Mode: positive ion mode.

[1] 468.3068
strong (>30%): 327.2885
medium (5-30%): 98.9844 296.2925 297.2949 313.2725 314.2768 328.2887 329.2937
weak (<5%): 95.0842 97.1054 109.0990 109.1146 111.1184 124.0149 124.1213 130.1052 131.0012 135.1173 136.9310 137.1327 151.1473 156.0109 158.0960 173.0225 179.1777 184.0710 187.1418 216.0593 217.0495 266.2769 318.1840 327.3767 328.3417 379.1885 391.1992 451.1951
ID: Lipid: LPE 17:0 (C22H46NO7P, [M+H]+). Retention 9.0 min.
Assigned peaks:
m/z 95.0842 C7H11+
m/z 98.9844 H4O4P+
m/z 296.2925 C19H38NO+
m/z 313.2725 C19H37O3+
m/z 327.2885 C20H39O3+

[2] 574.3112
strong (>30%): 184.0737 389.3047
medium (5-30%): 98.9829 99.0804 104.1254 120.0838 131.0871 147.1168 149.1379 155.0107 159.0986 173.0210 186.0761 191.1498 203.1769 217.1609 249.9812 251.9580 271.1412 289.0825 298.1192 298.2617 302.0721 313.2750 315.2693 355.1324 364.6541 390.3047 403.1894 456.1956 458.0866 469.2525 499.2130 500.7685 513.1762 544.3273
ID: Composition C26H50NNaO9P+; not identified further. This ion alone may not settle the call. Retention 9.0 min.
Assigned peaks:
m/z 99.0804 C6H11O+
m/z 147.1168 C11H15+
m/z 313.2750 C19H37O3+
m/z 315.2693 C22H35O+
m/z 403.1894 C19H32O7P+

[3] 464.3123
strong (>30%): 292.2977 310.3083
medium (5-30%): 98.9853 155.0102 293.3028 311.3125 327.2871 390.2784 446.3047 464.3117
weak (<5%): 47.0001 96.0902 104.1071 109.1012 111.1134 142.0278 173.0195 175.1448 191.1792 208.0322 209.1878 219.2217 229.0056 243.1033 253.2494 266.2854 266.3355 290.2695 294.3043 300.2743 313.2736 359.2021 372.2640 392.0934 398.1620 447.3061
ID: C23H47NO6P+; most likely C23H46NO6P as [M+H]+. No structure assigned. Class: Glycerophospholipids. Retention 9.1 min.
Assigned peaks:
m/z 98.9853 H4O4P+
m/z 155.0102 C3H8O5P+
m/z 292.2977 C20H38N+
m/z 310.3083 C20H40NO+
m/z 327.2871 C20H39O3+
m/z 390.2784 C20H41NO4P+ (C3H6O2 lost)
m/z 446.3047 C23H45NO5P+ (H2O lost)
m/z 464.3117 C23H47NO6P+ (precursor)
Ranked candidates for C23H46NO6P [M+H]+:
CCCCCC=CCC=CCCCCCCCCNCCOP(=O)(O)OCC(O)CO (in silico) (0.14)
not listed (0.86)

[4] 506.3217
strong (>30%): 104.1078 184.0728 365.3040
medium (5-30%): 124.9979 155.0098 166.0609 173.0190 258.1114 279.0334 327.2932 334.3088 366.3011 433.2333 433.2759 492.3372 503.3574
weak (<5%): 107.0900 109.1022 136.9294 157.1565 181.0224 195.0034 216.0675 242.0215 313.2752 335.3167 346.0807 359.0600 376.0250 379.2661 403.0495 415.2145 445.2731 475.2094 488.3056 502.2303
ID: Composition C25H49NO7P+; not identified further. Class: Glycerophospholipids. Retention 9.1 min.
Assigned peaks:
m/z 104.1078 C5H14NO+
m/z 155.0098 C3H8O5P+
m/z 184.0728 C5H15NO4P+
m/z 216.0675 C12H10NO3+
m/z 334.3088 C22H40NO+
m/z 365.3040 C23H41O3+
m/z 366.3011 C22H40NO3+
m/z 433.2333 C21H38O7P+ (C4H11N lost)

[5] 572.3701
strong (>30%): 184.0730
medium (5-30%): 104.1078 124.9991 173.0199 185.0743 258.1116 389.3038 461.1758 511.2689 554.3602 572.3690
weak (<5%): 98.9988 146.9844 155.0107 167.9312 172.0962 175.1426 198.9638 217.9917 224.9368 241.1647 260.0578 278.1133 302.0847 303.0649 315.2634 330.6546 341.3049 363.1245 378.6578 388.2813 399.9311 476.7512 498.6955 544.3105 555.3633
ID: [M+H]+ of LPC 22:4, C30H54NO7P. Retention 9.1 min.
Assigned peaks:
m/z 104.1078 C5H14NO+
m/z 124.9991 C2H6O4P+
m/z 173.0199 C3H10O6P+
m/z 184.0730 C5H15NO4P+
m/z 389.3038 C25H41O3+
m/z 554.3602 C30H53NO6P+ (H2O lost)
m/z 572.3690 C30H55NO7P+ (precursor)

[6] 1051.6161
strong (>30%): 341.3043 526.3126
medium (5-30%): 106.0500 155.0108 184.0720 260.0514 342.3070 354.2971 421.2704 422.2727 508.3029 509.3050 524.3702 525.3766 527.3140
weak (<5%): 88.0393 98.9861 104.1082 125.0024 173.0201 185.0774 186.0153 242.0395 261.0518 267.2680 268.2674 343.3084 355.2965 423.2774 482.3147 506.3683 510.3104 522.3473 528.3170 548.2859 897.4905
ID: Composition C48H97N2O18P2+; not identified further. Class: Glycerophospholipids. Retention 9.3 min.
Assigned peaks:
m/z 106.0500 C3H8NO3+
m/z 155.0108 C3H8O5P+
m/z 184.0720 C5H15NO4P+
m/z 341.3043 C21H41O3+
m/z 354.2971 C21H40NO3+

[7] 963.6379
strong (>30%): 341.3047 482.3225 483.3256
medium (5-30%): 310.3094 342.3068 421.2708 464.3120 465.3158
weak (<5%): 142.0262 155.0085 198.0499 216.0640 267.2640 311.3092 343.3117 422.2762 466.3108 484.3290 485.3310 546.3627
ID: Composition C46H97N2O14P2+; not identified further. Class: Glycerophospholipids. Retention 9.4 min.
Assigned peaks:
m/z 310.3094 C20H40NO+

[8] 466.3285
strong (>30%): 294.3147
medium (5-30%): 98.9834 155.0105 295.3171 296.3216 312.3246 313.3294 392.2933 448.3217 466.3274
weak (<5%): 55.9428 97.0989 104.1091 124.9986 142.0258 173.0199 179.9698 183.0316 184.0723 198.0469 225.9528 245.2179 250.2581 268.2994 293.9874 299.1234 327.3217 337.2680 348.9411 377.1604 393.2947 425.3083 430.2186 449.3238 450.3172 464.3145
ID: C23H49NO6P+; most likely C23H48NO6P as [M+H]+. No structure assigned. Class: Glycerophospholipids. Retention 9.6 min.
Assigned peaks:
m/z 98.9834 H4O4P+
m/z 155.0105 C3H8O5P+
m/z 294.3147 C20H40N+
m/z 312.3246 C20H42NO+
m/z 392.2933 C20H43NO4P+ (C3H6O2 lost)
m/z 448.3217 C23H47NO5P+ (H2O lost)
m/z 466.3274 C23H49NO6P+ (precursor)
Ranked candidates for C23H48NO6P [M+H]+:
CCCCCCCCC=CCCCCCCCCNCCOP(=O)(O)OCC(O)CO (in silico) (0.09)
not listed (0.91)

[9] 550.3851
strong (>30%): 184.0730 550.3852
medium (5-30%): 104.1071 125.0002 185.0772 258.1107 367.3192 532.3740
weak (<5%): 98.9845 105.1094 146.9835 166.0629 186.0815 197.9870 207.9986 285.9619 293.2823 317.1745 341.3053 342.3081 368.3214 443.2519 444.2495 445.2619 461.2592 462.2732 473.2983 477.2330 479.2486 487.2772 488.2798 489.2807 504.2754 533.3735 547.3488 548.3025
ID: [M+H]+ of LPC 20:1, C28H56NO7P. Retention 9.6 min.
Assigned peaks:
m/z 104.1071 C5H14NO+
m/z 125.0002 C2H6O4P+
m/z 184.0730 C5H15NO4P+
m/z 341.3053 C21H41O3+
m/z 367.3192 C23H43O3+
m/z 532.3740 C28H55NO6P+ (H2O lost)
m/z 550.3852 C28H57NO7P+ (precursor)

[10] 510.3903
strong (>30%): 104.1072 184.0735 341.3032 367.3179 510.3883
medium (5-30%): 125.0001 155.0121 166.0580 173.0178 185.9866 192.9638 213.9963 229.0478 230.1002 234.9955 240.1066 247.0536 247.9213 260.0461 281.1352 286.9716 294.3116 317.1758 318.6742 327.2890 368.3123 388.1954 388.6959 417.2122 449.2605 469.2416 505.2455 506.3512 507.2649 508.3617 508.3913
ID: Composition C26H57NO6P+; not identified further. Class: Glycerophospholipids. Retention 9.6 min.
Assigned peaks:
m/z 104.1072 C5H14NO+
m/z 125.0001 C2H6O4P+
m/z 184.0735 C5H15NO4P+
m/z 327.2890 C20H39O3+
m/z 341.3032 C21H41O3+
m/z 367.3179 C23H43O3+
m/z 510.3883 C26H57NO6P+ (precursor)

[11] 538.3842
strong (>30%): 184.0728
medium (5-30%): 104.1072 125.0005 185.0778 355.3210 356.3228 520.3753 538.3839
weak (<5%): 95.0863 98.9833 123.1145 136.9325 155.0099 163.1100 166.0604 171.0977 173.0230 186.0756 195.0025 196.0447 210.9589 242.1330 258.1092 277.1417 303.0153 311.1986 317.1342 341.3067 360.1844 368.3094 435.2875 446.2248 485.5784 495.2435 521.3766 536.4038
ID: Level 3: LPC 19:0 | C27H56NO7P | [M+H]+. Retention 9.8 min.
Assigned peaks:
m/z 104.1072 C5H14NO+
m/z 125.0005 C2H6O4P+
m/z 184.0728 C5H15NO4P+
m/z 258.1092 C8H21NO6P+
m/z 355.3210 C22H43O3+
m/z 520.3753 C27H55NO6P+ (H2O lost)
m/z 538.3839 C27H57NO7P+ (precursor)

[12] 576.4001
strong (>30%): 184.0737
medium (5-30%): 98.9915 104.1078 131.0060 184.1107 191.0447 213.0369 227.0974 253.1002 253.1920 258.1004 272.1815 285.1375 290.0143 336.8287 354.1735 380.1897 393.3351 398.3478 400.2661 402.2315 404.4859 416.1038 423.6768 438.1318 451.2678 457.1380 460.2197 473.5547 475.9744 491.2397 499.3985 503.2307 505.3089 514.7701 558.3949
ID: [M+H]+ of LPC 22:2, C30H58NO7P (rule-based lipid annotation). Double-bond position and branching are not determined. Retention 9.9 min.
Assigned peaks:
m/z 104.1078 C5H14NO+
m/z 184.0737 C5H15NO4P+
m/z 253.1920 C12H30O3P+
m/z 393.3351 C25H45O3+
m/z 558.3949 C30H57NO6P+ (H2O lost)

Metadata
Organism: Mus musculus
Acquired on: maXis
Study design: Control mouse dataset with aqueous (A) and organic (B) extraction fractions of numbered samples, plus chow, stool, control and QC samples. Runs are triplicate injections of each sample.
Preparation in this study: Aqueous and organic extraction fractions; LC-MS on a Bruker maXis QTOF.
This injection: extract: aqueous
Data set: Mouse dataset
Keywords: Mouse
Repository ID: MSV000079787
